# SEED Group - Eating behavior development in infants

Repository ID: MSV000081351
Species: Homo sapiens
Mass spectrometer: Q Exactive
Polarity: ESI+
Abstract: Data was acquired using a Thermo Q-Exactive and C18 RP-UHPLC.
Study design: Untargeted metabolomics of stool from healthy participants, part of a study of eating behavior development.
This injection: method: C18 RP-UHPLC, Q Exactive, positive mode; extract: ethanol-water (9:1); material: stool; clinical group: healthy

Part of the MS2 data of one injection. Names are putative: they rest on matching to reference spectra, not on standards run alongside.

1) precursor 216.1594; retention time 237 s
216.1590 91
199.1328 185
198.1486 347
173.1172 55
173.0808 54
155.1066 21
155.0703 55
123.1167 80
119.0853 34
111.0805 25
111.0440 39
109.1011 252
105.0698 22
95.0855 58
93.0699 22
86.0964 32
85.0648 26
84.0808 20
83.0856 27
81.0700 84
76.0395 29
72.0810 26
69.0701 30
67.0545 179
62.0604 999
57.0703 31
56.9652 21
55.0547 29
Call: Likely formula C11H21NO3 ([M+H]+, ion C11H22NO3+). Class: Organonitrogen compounds. Confidence 0.96.
Fragment ions: 216.1590 C11H22NO3+ precursor; 199.1328 C11H19O3+; 198.1486 C11H20NO2+; 173.1172 C9H17O3+; 123.1167 C9H15+; 109.1011 C8H13+; 95.0855 C7H11+; 81.0700 C6H9+; 67.0545 C5H7+; 62.0604 C2H8NO+
Chance of each structure for C11H21NO3 [M+H]+: O=CCCCCCCCC(=O)NCCO (in silico): 0.11; CC(=O)CCCCCCC(=O)NCCO (in silico): 0.07; not listed: 0.82

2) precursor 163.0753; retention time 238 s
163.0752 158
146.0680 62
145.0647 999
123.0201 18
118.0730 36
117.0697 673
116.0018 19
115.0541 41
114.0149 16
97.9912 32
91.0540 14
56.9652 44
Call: Likely formula C10H10O2 ([M+H]+, ion C10H11O2+). Confidence 0.95.
Fragment ions: 163.0752 C10H11O2+ precursor; 145.0647 C10H9O+; 117.0697 C9H9+; 115.0541 C9H7+

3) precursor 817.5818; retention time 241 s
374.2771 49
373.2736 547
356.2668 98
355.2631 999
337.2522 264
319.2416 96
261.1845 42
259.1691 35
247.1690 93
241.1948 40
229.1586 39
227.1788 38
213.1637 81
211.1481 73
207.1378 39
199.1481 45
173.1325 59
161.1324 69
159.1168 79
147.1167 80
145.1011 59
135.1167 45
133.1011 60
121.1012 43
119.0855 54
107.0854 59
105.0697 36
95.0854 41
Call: Composition C48H81O10+; not identified further. Class: Steroids and steroid derivatives. Confidence 1.00.
Fragment ions: 373.2736 C24H37O3+; 355.2631 C24H35O2+; 337.2522 C24H33O+; 319.2416 C24H31+; 261.1845 C17H25O2+; 247.1690 C16H23O2+; 241.1948 C18H25+; 213.1637 C16H21+; 211.1481 C16H19+; 199.1481 C15H19+; 173.1325 C13H17+; 161.1324 C12H17+; 159.1168 C12H15+; 147.1167 C11H15+; 145.1011 C11H13+; 135.1167 C10H15+; 133.1011 C10H13+; 121.1012 C9H13+; 119.0855 C9H11+; 107.0854 C8H11+; 95.0854 C7H11+
Chance of each structure for C24H40O5 [2M+H]+: Muricholic acid, CC(CCC(=O)O)C1CCC2C3C(O)C(O)C4CC(O)CCC4(C)C3CCC12C: 0.30; not listed: 0.70

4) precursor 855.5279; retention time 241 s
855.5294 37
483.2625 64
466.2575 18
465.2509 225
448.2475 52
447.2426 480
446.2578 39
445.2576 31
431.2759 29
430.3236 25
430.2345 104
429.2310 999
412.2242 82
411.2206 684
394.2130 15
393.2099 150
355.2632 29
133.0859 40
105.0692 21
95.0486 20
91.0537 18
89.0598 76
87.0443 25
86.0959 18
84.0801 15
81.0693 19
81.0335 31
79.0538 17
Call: Not annotated.

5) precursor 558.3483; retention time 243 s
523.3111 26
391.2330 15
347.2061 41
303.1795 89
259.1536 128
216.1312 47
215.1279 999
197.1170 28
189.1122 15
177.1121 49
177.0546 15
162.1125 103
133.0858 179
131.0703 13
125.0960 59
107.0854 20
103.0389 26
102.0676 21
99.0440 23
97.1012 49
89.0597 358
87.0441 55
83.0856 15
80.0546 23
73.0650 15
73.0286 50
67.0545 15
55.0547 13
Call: Likely formula C25H48O12 ([M+NH4]+, ion C25H52NO12+). Confidence 0.98.
Fragment ions: 303.1795 C15H27O6+; 259.1536 C13H23O5+; 215.1279 C11H19O4+; 177.1121 C8H17O4+; 162.1125 C7H16NO3+; 133.0858 C6H13O3+; 125.0960 C8H13O+; 97.1012 C7H13+; 89.0597 C4H9O2+; 87.0441 C4H7O2+; 73.0286 C3H5O2+
Chance of each structure for C25H48O12 [M+NH4]+: O=C(O)CCCCCCCC(=O)OCCOCCOCCOCCOCCOCCOCCOCCO (in silico): 0.13; O=C(CCCCCCCC(=O)OCCOCCOCCOCCO)OCCOCCOCCOCCO (in silico): 0.09; not listed: 0.78

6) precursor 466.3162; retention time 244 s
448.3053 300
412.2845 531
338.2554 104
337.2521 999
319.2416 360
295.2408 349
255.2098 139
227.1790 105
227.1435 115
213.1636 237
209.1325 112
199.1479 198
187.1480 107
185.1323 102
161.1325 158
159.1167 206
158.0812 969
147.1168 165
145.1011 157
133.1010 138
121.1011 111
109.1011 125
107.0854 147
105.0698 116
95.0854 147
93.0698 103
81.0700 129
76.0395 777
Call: Level 2: glycocholic acid | C26H43NO6 | [M+H]+ | C(CC(C)C1CCC2C3C(O)CC4CC(O)CCC4(C)C3CC(O)C12C)C(O)=NCC(=O)O. (Lipids and lipid-like molecules / Steroids and steroid derivatives).
Fragment ions: 448.3053 C26H42NO5+; 412.2845 C26H38NO3+; 337.2521 C24H33O+; 319.2416 C24H31+; 227.1790 C17H23+; 227.1435 C16H19O+; 213.1636 C16H21+; 209.1325 C16H17+; 199.1479 C15H19+; 187.1480 C14H19+; 185.1323 C14H17+; 161.1325 C12H17+; 159.1167 C12H15+; 158.0812 C7H12NO3+ (piece *C(C)CCC(O)=NCC(=O)O); 147.1168 C11H15+; 145.1011 C11H13+; 133.1010 C10H13+; 121.1011 C9H13+; 109.1011 C8H13+; 107.0854 C8H11+; 105.0698 C8H9+; 95.0854 C7H11+; 93.0698 C7H9+; 81.0700 C6H9+; 76.0395 C2H6NO2+

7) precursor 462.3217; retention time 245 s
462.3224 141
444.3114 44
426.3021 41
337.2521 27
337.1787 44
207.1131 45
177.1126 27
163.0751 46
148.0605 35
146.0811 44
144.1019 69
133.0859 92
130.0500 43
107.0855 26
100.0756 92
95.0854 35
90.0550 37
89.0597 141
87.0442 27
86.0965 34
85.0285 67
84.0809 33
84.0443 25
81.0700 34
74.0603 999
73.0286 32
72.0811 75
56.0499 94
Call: Composition C27H44NO5+; not identified further. Class: Steroids and steroid derivatives. Confidence 0.98.
Fragment ions: 462.3224 C27H44NO5+ precursor; 444.3114 C27H42NO4+; 163.0751 C10H11O2+; 146.0811 C6H12NO3+; 144.1019 C7H14NO2+; 130.0500 C5H8NO3+; 100.0756 C5H10NO+; 85.0285 C4H5O2+; 74.0603 C3H8NO+; 72.0811 C4H10N+; 56.0499 C3H6N+

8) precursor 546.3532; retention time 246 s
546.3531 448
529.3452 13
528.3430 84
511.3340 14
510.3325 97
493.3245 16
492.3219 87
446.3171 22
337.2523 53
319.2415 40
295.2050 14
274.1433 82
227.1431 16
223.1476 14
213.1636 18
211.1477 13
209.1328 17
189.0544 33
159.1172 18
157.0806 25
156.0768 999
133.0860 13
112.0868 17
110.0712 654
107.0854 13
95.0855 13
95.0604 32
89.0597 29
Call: Likely formula C30H47N3O6 ([M+H]+, ion C30H48N3O6+). Class: Steroids and steroid derivatives. Confidence 0.98.
Fragment ions: 546.3531 C30H48N3O6+ precursor; 528.3430 C30H46N3O5+; 510.3325 C30H44N3O4+; 492.3219 C30H42N3O3+; 337.2523 C24H33O+; 319.2415 C24H31+; 274.1433 C16H20NO3+; 156.0768 C6H10N3O2+; 110.0712 C5H8N3+
Chance of each structure for C30H47N3O6 [M+H]+: His-CA, CC(CCC(=O)NC(Cc1cnc[nH]1)C(=O)O)C1CCC2C3C(O)CC4CC(O)CCC4(C)C3CC(O)C12C: 0.14; His-bMCA, CC(CCC(=O)NC(Cc1cnc[nH]1)C(=O)O)C1CCC2C3C(O)C(O)C4CC(O)CCC4(C)C3CCC12C (in silico): 0.08; not listed: 0.78
